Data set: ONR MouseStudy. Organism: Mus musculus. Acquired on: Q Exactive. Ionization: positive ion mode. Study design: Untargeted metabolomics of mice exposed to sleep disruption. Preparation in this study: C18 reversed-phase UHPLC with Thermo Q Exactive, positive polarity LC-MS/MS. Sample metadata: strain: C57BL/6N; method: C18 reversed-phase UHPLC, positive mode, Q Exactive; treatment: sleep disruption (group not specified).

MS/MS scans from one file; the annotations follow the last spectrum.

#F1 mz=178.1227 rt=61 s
55.935 1
58.066 20 C3H8N+
59.074 1
70.066 1
81.070 1
88.968 1
91.054 10 C7H7+ loss of C4H9NO
92.057 1
99.080 1
119.049 45 C8H7O+ loss of C3H9N
120.053 4
123.044 1
128.951 3
133.028 1
133.065 1
135.945 1
146.961 2
147.044 4
151.039 1
155.975 1
161.060 1
178.123 100 C11H16NO+ precursor
#F2 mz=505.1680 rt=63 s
56.890 1
137.869 1
140.068 6
175.037 14 C8H8NaO3+
175.787 2
185.043 2 C6H10NaO5+
251.099 1
343.115 3 C17H20NaO6+
457.826 2
505.168 100 C23H30NaO11+ precursor
#F3 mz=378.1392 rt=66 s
85.029 11 C4H5O2+
95.049 6 C6H7O+
97.029 4
103.054 15 C8H7+
121.065 2
123.044 12 C7H7O2+
127.039 5 C6H7O3+
137.060 10 C8H9O2+
140.047 44 C7H8O3+•
141.051 4
145.050 5 C6H9O4+
149.060 2
155.070 63 C8H11O3+
156.074 6
163.076 14 C10H11O2+
164.078 1
173.081 3
180.087 5 C6H14NO5+
181.049 9 C9H9O4+
181.085 4 C10H13O3+
199.060 100 C9H11O5+
200.064 10
#F4 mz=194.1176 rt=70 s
58.066 14 C3H8N+
81.034 7 C5H5O+
84.081 2 C5H10N+
89.060 3
105.070 5 C8H9+ loss of C3H7NO2
107.049 4 C7H7O+ loss of C4H9NO
109.028 8 C6H5O2+ loss of C5H11N
121.065 4 C8H9O+ loss of C3H7NO
133.065 6 C9H9O+ loss of C2H7NO
134.060 3 C8H8NO+ loss of C3H8O
135.044 47 C8H7O2+ loss of C3H9N
135.080 1
136.048 3
138.066 2
141.969 1
145.029 2
149.059 4 C9H9O2+ loss of C2H7N
152.071 4 C8H10NO2+ loss of C3H6
161.060 7
170.973 5
177.055 5
194.118 100 C11H16NO2+ precursor
#F5 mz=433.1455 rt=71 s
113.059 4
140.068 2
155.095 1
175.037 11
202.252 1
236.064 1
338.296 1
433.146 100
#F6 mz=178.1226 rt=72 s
58.066 19 C3H8N+
69.034 2
85.029 3
91.054 15 C7H7+ loss of C4H9NO
93.070 7 C7H9+ loss of C4H7NO
95.049 2
97.028 2
98.975 18
103.054 4 C8H7+ loss of C3H9NO
107.049 3 C7H7O+ loss of C4H9N
116.986 10
119.049 48 C8H7O+ loss of C3H9N
120.052 4
121.065 70 C8H9O+ loss of C3H7N
122.068 4
128.951 2
134.996 4
146.961 2
147.044 3
158.997 25
170.041 6
178.123 100 C11H16NO+ precursor
#F7 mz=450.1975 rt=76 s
57.034 9 C3H5O+
69.034 20 C4H5O+
73.029 36 C3H5O2+
85.029 100 C4H5O2+
89.107 9
97.028 56 C5H5O2+
115.039 40 C5H7O3+
121.065 100 C8H9O+
127.039 44 C6H7O3+
133.050 47 C5H9O4+
145.050 66 C6H9O4+
163.060 14 C6H11O5+
175.075 16 C11H11O2+
179.071 9 C10H11O3+
187.075 53 C12H11O2+
205.087 39 C12H13O3+
207.101 19 C12H15O3+
217.086 22 C13H13O3+
229.085 16 C14H13O3+
235.097 14 C13H15O4+
247.097 23 C14H15O4+
265.107 15
#F8 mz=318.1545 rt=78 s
61.029 7 C2H5O2+
69.034 10 C4H5O+
81.034 3 C5H5O+
85.029 100 C4H5O2+
86.032 4
87.044 3 C4H7O2+
91.039 8 C3H7O3+
97.029 19 C5H5O2+
99.044 4 C5H7O2+
107.049 3
109.028 8 C6H5O2+
121.065 86 C8H9O+
122.068 10
127.039 36 C6H7O3+
145.049 50 C6H9O4+
146.053 3
163.061 3 C6H11O5+
180.086 2
187.076 24 C12H11O2+
205.086 14 C12H13O3+
229.086 8 C14H13O3+ loss of H11NO4
247.096 7 C14H15O4+ loss of H9NO3
#F9 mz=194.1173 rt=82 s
58.066 15
79.054 3 C6H7+
81.034 6 C5H5O+
89.060 4
105.070 6 C8H9+ loss of C3H7NO2
107.049 5 C7H7O+ loss of C4H9NO
107.086 6 C8H11+ loss of C3H5NO2
109.029 6 C6H5O2+ loss of C5H11N
121.065 2 C8H9O+ loss of C3H7NO
131.085 4 C10H11+ loss of CH5NO2
133.065 7 C9H9O+ loss of C2H7NO
135.044 52 C8H7O2+ loss of C3H9N
135.080 4 C9H11O+ loss of C2H5NO
136.047 5
145.028 3
149.060 3 C9H9O2+ loss of C2H7N
149.096 7 C10H13O+ loss of CH3NO
161.060 7
170.973 3
177.055 6
177.091 6 C11H13O2+ loss of NH3
194.118 100 C11H16NO2+ precursor
#F10 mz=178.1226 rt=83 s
55.935 1
58.066 21 C3H8N+
59.069 1
59.073 2
91.054 12 C7H7+ loss of C4H9NO
92.058 1
119.049 47 C8H7O+ loss of C3H9N
120.052 4
128.951 2
133.064 1
135.945 1
142.094 1
146.962 1
147.044 6
150.091 1
153.956 1
161.060 1
172.952 1
178.123 100 C11H16NO+ precursor
#F11 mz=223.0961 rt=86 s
58.066 9
79.054 4 C6H7+
91.054 5 C7H7+
93.070 9 C7H9+
115.054 6 C9H7+
117.070 19 C9H9+
119.049 9 C8H7O+
121.065 9 C8H9O+
133.065 4 C9H9O+ loss of C3H6O3
137.059 6 C8H9O2+ loss of C4H6O2
145.065 19 C10H9O+ loss of C2H6O3
162.068 3
163.075 6 C10H11O2+ loss of C2H4O2
165.055 12 C9H9O3+ loss of C3H6O
175.075 4 C11H11O2+ loss of CH4O2
177.091 68 C11H13O2+ loss of CH2O2
178.095 8
178.122 5
187.075 5 C12H11O2+ loss of 2 H2O
195.101 4 C11H15O3+ loss of CO
205.086 11 C12H13O3+ loss of H2O
223.096 100 C12H15O4+ precursor
#F12 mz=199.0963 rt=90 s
74.097 18
79.054 6 C6H7+
88.969 6
93.070 16 C7H9+
95.049 10 C6H7O+
100.076 6
121.065 27 C8H9O+ loss of C2H6O3
123.080 14 C8H11O+ loss of C2H4O3
125.002 12
128.951 26
135.945 10
139.075 33 C8H11O2+ loss of C2H4O2
140.047 9
146.961 16
149.060 12 C9H9O2+ loss of CH6O2
153.956 6
158.961 9
167.070 100 C9H11O3+ loss of CH4O
168.074 12
174.985 6
176.983 7
181.085 6 C10H13O3+ loss of H2O
#F13 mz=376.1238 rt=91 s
71.013 5 C3H3O2+
97.028 3
107.049 100 C7H7O+
108.052 8
115.039 5 C5H7O3+
125.023 40 C6H5O3+
126.027 2
143.034 10 C6H7O4+
153.055 2
161.045 11 C6H9O5+
177.091 2
189.039 2
207.050 2
341.087 7 C15H17O9+ loss of H2O + NH3
#F14 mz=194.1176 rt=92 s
58.066 15
81.034 7 C5H5O+
87.044 48 C4H7O2+
89.060 4
105.070 13 C8H9+ loss of C3H7NO2
107.049 5 C7H7O+ loss of C4H9NO
108.044 21
109.028 5 C6H5O2+ loss of C5H11N
133.065 13 C9H9O+ loss of C2H7NO
135.044 51 C8H7O2+ loss of C3H9N
135.080 3 C9H11O+ loss of C2H5NO
136.047 4
136.076 6
145.028 5
148.076 6
149.060 3 C9H9O2+ loss of C2H7N
161.060 20
162.063 3
163.039 3
164.071 19 C9H10NO2+ loss of C2H6
177.055 10
194.117 100 C11H16NO2+ precursor
#F15 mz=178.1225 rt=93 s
58.066 22 C3H8N+
59.073 2
67.055 1
71.049 2 C4H7O+
81.070 2 C6H9+ loss of C5H7NO
91.054 12 C7H7+ loss of C4H9NO
92.057 1
105.070 1
117.033 1
119.049 48 C8H7O+ loss of C3H9N
120.052 4
121.065 1
128.951 2
133.065 1
135.945 1
141.127 1
145.028 2
146.961 1
147.044 2
149.060 1
161.060 1
178.123 100 C11H16NO+ precursor
#F16 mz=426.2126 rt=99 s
51.053 2
81.000 4
97.011 5
107.049 4
137.060 17 C8H9O2+
140.068 17
148.962 3
167.070 100 C9H11O3+
168.074 13
271.096 7
297.114 4 C18H17O4+
310.972 3
345.134 14 C19H21O6+ loss of C2H11NO2
#F17 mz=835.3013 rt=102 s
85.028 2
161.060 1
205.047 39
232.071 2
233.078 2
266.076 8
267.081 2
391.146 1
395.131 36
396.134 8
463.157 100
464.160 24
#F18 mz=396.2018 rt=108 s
85.028 3
91.926 3
121.065 4 C8H9O+
135.080 3
137.060 94 C8H9O2+
137.096 4
138.063 3
140.068 4
163.076 5 C10H11O2+
167.070 100 C9H11O3+
168.074 3
181.085 3
185.080 3
199.096 18 C10H15O4+
208.899 2
219.102 2
234.086 12
235.093 5
315.121 4 C18H19O5+ loss of C2H11NO2
#F19 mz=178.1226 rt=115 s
58.066 22 C3H8N+
59.073 2
79.055 1
91.054 13 C7H7+ loss of C4H9NO
95.049 1
105.070 1
119.049 49 C8H7O+ loss of C3H9N
120.053 4
128.951 2
131.086 1
133.065 1
133.101 1
135.945 1
145.028 2
146.961 1
147.044 3
149.060 1
151.076 1
153.956 1
160.075 1
161.060 2
178.123 100 C11H16NO+ precursor
#F20 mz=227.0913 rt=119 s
73.029 49 C3H5O2+
91.054 100 C7H7+
93.070 11 C7H9+
98.976 10
107.049 20 C7H7O+
123.044 15 C7H7O2+
123.081 9 C8H11O+
131.002 9
140.047 45 C7H8O3+•
149.060 11 C9H9O2+ loss of C2H6O3
151.039 10 C8H7O3+ loss of C3H8O2
155.070 88 C8H11O3+ loss of C3H4O2
167.070 28 C9H11O3+ loss of C2H4O2
177.054 15 C10H9O3+ loss of CH6O2
181.050 99 C9H9O4+ loss of C2H6O
181.085 9
182.053 9
183.031 13
185.012 16
203.023 12
209.081 29 C11H13O4+ loss of H2O
227.090 33 C11H15O5+ precursor
#F21 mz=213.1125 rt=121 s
79.054 4
93.070 2
98.060 3
103.054 3
105.070 3
107.049 36 C7H7O+
107.085 3
108.052 3
109.065 5 C7H9O+
125.060 5 C7H9O2+ loss of C4H8O2
135.080 16 C9H11O+ loss of C2H6O3
136.076 4
137.096 4
153.091 8 C9H13O2+ loss of C2H4O2
163.075 33 C10H11O2+ loss of CH6O2
164.079 4
167.070 100 C9H11O3+ loss of C2H6O
168.074 11
177.091 3
180.078 3
195.102 20 C11H15O3+ loss of H2O
195.137 3
#F22 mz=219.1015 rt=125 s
56.965 10
98.975 9
107.049 12 C7H7O+
109.101 5
129.070 15 C10H9+ loss of C3H6O3
131.049 5 C9H7O+ loss of C4H8O2
131.086 25 C10H11+ loss of C3H4O3
141.070 11 C11H9+ loss of C2H6O3
157.065 13 C11H9O+ loss of C2H6O2
159.080 26 C11H11O+ loss of C2H4O2
169.064 5 C12H9O+ loss of CH6O2
173.012 5
174.067 29 C11H10O2+•
175.075 18 C11H11O2+ loss of C2H4O
177.054 12 C10H9O3+ loss of C3H6
186.067 9 C12H10O2+•
189.091 79 C12H13O2+ loss of CH2O
190.094 14
191.106 4 C12H15O2+ loss of CO
201.055 11
201.091 31 C13H13O2+ loss of H2O
219.102 100 C13H15O3+ precursor
#F23 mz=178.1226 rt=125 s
58.066 20 C3H8N+
59.069 1
59.073 2
91.054 12 C7H7+ loss of C4H9NO
95.049 1
105.070 1
117.033 2
119.049 48 C8H7O+ loss of C3H9N
119.085 1
120.052 4
121.065 1
128.951 2
133.065 1
133.101 2
145.028 6
146.031 1
146.961 1
147.044 2
149.060 1
161.060 1
161.096 2
178.123 100 C11H16NO+ precursor
#F24 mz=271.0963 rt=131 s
91.054 14 C7H7+
95.049 10 C6H7O+
119.049 18 C8H7O+
121.064 8 C8H9O+
137.059 9 C8H9O2+
149.059 7 C9H9O2+
153.069 15 C12H9+
155.085 13 C12H11+
165.070 49 C13H9+
166.073 8
181.064 6 C13H9O+ loss of C3H6O3
183.081 53 C13H11O+ loss of C3H4O3
193.064 22 C14H9O+ loss of C2H6O3
209.116 6
211.075 56 C14H11O2+ loss of C2H4O2
212.079 12
221.060 21 C15H9O2+ loss of CH6O2
225.090 6 C15H13O2+ loss of CH2O2
239.070 15 C15H11O3+ loss of CH4O
243.100 7
251.084 7
271.095 100 C16H15O4+ precursor
#F25 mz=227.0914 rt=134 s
91.054 2
93.070 3
103.054 3
105.070 2
107.049 3
121.065 10 C8H9O+
131.049 5 C9H7O+ loss of C2H8O4
137.060 7 C8H9O2+ loss of C3H6O3
140.047 2
149.060 17 C9H9O2+ loss of C2H6O3
150.063 2
155.070 2
159.044 5 C10H7O2+ loss of CH8O3
167.070 100 C9H11O3+ loss of C2H4O2
168.074 11
177.055 36 C10H9O3+ loss of CH6O2
178.058 5
191.070 2
194.057 1
209.081 9 C11H13O4+ loss of H2O
209.114 3
227.091 2 C11H15O5+ precursor

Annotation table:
F1 (178.1227): Ion formula C11H16NO+; adduct and structure open. Estimated probability 1.00.
Ranked candidates for C11H16NO [M]+: (3-formylphenyl)methyl-trimethylazanium, C[N+](C)(C)Cc1cccc(C=O)c1: 0.34; (2-formylphenyl)methyl-trimethylazanium, C[N+](C)(C)Cc1ccccc1C=O: 0.27; trimethyl(phenacyl)azanium, C[N+](C)(C)CC(=O)c1ccccc1: 0.16; (4-formylphenyl)methyl-trimethylazanium, C[N+](C)(C)Cc1ccc(C=O)cc1: 0.04; something else: 0.19
F2 (505.1680): Ion C23H30NaO11+, likely [M+Na]+ of C23H30O11; structure open. This ion alone may not settle the call. Estimated probability 0.90.
F3 (378.1392): [M+NH4]+ of C15H20O10: Glucosyringic acid, COc1cc(C(=O)O)cc(OC)c1OC1OC(CO)C(O)C(O)C1O, or an isomer much like it. Class: Tannins. Estimated probability 0.93.
Ranked candidates for C15H20O10 [M+NH4]+: Glucosyringic acid, COc1cc(C(=O)O)cc(OC)c1OC1OC(CO)C(O)C(O)C1O: 0.40; Benzoic acid + 1O, 2MeO, O-Hex, COc1cc(C(=O)OC2OC(CO)C(O)C(O)C2O)cc(OC)c1O: 0.12; something else: 0.48
F4 (194.1176): Ion formula C11H16NO2+; adduct and structure open. Estimated probability 1.00.
Ranked candidates for C11H16NO2 [M]+: (4-carboxyphenyl)methyl-trimethylazanium, C[N+](C)(C)Cc1ccc(C(=O)O)cc1: 0.30; (3-carboxyphenyl)methyl-trimethylazanium, C[N+](C)(C)Cc1cccc(C(=O)O)c1: 0.04; something else: 0.66
F5 (433.1455): Unknown.
F6 (178.1226): Ion C11H16NO+, likely [M+H]+ of C11H15NO; structure open. Estimated probability 0.91.
Ranked candidates: 4-[2-(azetidin-1-yl)ethyl]phenol, Oc1ccc(CCN2CCC2)cc1 as [M+H]+: 0.07; [2-(2-Aminopropoxy)-3-methylphenyl]methanol, Cc1cccc(CO)c1OCC(C)N as [M+H-H2O]+: 0.05; something else: 0.88
F7 (450.1975): Ion formula C19H32NO11+; adduct and structure open. Class: Organooxygen compounds.
F8 (318.1545): [M+NH4]+, C14H20O7, OCC1OC(OCCc2ccc(O)cc2)C(O)C(O)C1O, Salidroside [level 2] The isomer 2-[4-(2-hydroxyethyl)phenoxy]-6-(hydroxymethyl)oxane-3,4,5-triol (OCCc1ccc(OC2OC(CO)C(O)C(O)C2O)cc1) fits about as well. Compound class: Organic oxygen compounds > Organooxygen compounds.
F9 (194.1173): Ion formula C11H16NO2+; adduct and structure open. Estimated probability 0.99.
F10 (178.1226): Ion formula C11H16NO+; adduct and structure open. Class: Benzene and substituted derivatives. Estimated probability 1.00.
Ranked candidates for C11H16NO [M]+: (3-formylphenyl)methyl-trimethylazanium, C[N+](C)(C)Cc1cccc(C=O)c1: 0.34; (2-formylphenyl)methyl-trimethylazanium, C[N+](C)(C)Cc1ccccc1C=O: 0.27; trimethyl(phenacyl)azanium, C[N+](C)(C)CC(=O)c1ccccc1: 0.16; (4-formylphenyl)methyl-trimethylazanium, C[N+](C)(C)Cc1ccc(C=O)cc1: 0.04; something else: 0.19
F11 (223.0961): Ion C12H15O4+, likely [M+H]+ of C12H14O4; structure open. Estimated probability 0.95.
F12 (199.0963): Ion C10H15O4+, likely [M+H]+ of C10H14O4; structure open. Estimated probability 0.99.
F13 (376.1238): Ion C15H22NO10+, likely [M+NH4]+ of C15H18O10; structure open. Estimated probability 0.97.
F14 (194.1176): Ion formula C11H16NO2+; adduct and structure open.
F15 (178.1225): Ion formula C11H16NO+; adduct and structure open. Estimated probability 1.00.
Ranked candidates for C11H16NO [M]+: (3-formylphenyl)methyl-trimethylazanium, C[N+](C)(C)Cc1cccc(C=O)c1: 0.34; (2-formylphenyl)methyl-trimethylazanium, C[N+](C)(C)Cc1ccccc1C=O: 0.27; trimethyl(phenacyl)azanium, C[N+](C)(C)CC(=O)c1ccccc1: 0.16; (4-formylphenyl)methyl-trimethylazanium, C[N+](C)(C)Cc1ccc(C=O)cc1: 0.04; something else: 0.19
F16 (426.2126): Ion C21H32NO8+, likely [M+NH4]+ of C21H28O8; structure open.
Ranked candidates for C21H28O8 [M+NH4]+: CCOC(c1cc(OC)c(O)c(OC)c1)C(CO)c1cc(OC)c(O)c(OC)c1: 0.15; something else: 0.85
F17 (835.3013): Unassigned.
F18 (396.2018): Ion C20H30NO7+, likely [M+NH4]+ of C20H26O7; structure open. Estimated probability 0.98.
F19 (178.1226): Ion formula C11H16NO+; adduct and structure open. Estimated probability 1.00.
Ranked candidates for C11H16NO [M]+: (3-formylphenyl)methyl-trimethylazanium, C[N+](C)(C)Cc1cccc(C=O)c1: 0.34; (2-formylphenyl)methyl-trimethylazanium, C[N+](C)(C)Cc1ccccc1C=O: 0.27; trimethyl(phenacyl)azanium, C[N+](C)(C)CC(=O)c1ccccc1: 0.16; (4-formylphenyl)methyl-trimethylazanium, C[N+](C)(C)Cc1ccc(C=O)cc1: 0.04; something else: 0.19
F20 (227.0913): Ion C11H15O5+, likely [M+H]+ of C11H14O5; structure open. Class: Organooxygen compounds. Estimated probability 0.99.
Ranked candidates for C11H14O5 [M+H]+: COc1cc(C(=O)CCO)cc(OC)c1O: 0.06; 3-hydroxy-1-(2-hydroxy-4,5-dimethoxyphenyl)propan-1-one, COc1cc(O)c(C(=O)CCO)cc1OC: 0.05; something else: 0.89
F21 (213.1125): Ion formula C11H17O4+; adduct and structure open. Class: Phenols. Estimated probability 1.00.
F22 (219.1015): Ion formula C13H15O3+; adduct and structure open. Estimated probability 1.00.
F23 (178.1226): Ion formula C11H16NO+; adduct and structure open.
Ranked candidates for C11H16NO [M]+: (2-formylphenyl)methyl-trimethylazanium, C[N+](C)(C)Cc1ccccc1C=O: 0.16; trimethyl(phenacyl)azanium, C[N+](C)(C)CC(=O)c1ccccc1: 0.09; (3-formylphenyl)methyl-trimethylazanium, C[N+](C)(C)Cc1cccc(C=O)c1: 0.06; something else: 0.69
F24 (271.0963): Ion formula C16H15O4+; adduct and structure open. Class: Stilbenes.
F25 (227.0914): Ion C11H15O5+, likely [M+H]+ of C11H14O5; structure open.
